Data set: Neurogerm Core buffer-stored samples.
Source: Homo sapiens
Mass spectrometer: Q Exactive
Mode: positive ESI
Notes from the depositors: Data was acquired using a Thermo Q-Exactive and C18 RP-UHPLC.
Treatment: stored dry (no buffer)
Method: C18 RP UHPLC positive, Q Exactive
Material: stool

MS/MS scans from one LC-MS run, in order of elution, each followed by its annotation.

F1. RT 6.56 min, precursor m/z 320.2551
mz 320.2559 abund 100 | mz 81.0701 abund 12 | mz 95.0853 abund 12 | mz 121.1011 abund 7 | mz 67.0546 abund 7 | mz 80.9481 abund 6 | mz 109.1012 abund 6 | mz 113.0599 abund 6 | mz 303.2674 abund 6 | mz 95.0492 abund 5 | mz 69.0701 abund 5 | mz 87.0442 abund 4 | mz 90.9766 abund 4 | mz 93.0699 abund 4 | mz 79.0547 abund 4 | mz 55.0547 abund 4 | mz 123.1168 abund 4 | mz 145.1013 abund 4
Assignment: Ion formula C18H35NNaO2+; adduct and structure open. Another ion of the same compound would help confirm this. Estimated probability 0.91.

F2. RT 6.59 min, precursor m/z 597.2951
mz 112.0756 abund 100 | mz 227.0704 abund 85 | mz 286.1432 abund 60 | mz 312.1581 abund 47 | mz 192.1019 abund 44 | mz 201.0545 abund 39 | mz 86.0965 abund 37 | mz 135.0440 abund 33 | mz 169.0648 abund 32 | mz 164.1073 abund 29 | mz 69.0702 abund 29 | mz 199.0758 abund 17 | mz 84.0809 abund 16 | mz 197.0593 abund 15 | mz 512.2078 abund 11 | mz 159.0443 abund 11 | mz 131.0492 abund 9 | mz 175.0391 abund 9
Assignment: Fragments: 312.1581 C19H22NO3+, 286.1432 C17H20NO3+, 227.0704 C14H11O3+, 201.0545 C12H9O3+, 192.1019 C11H14NO2+, 112.0756 C6H10NO+. Ion C36H41N2O6+, likely [M+H]+ of C36H40N2O6; structure open. Class: Benzodioxoles. Estimated probability 0.95.
Ranked candidates for C36H40N2O6 [M+H]+: O=C(C1C=CC(C=Cc2ccc3c(c2)OCO3)C(C=Cc2ccc3c(c2)OCO3)C1C(=O)N1CCCCC1)N1CCCCC1: 0.07 | Pipercyclobutanamide B, O=C(C=CC1C(C=CC=Cc2ccc3c(c2)OCO3)C(C(=O)N2CCCCC2)C1c1ccc2c(c1)OCO2)N1CCCCC1: 0.05 | O=C(C=CC1C(C=Cc2ccc3c(c2)OCO3)C(C=Cc2ccc3c(c2)OCO3)C1C(=O)N1CCCCC1)N1CCCCC1: 0.04 | O=C(C=CC1C(C=Cc2ccc3c(c2)OCO3)C(C=CC(=O)N2CCCCC2)C1c1ccc2c(c1)OCO2)N1CCCCC1 (in silico): 0.04 | not listed: 0.80

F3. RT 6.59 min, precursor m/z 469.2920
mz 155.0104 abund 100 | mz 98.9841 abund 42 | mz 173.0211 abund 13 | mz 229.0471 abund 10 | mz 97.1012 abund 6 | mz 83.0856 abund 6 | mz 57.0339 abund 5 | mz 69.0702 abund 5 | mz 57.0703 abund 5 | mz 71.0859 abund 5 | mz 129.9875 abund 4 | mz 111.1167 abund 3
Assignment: Peaks explained: 229.0471 C6H14O7P+, 173.0211 C3H10O6P+, 155.0104 C3H8O5P+, 98.9841 H4O4P+. Lipid LPG O-16:1 (C22H45O8P, [M+H]+); chains and positions are not fixed. Estimated probability 0.93.
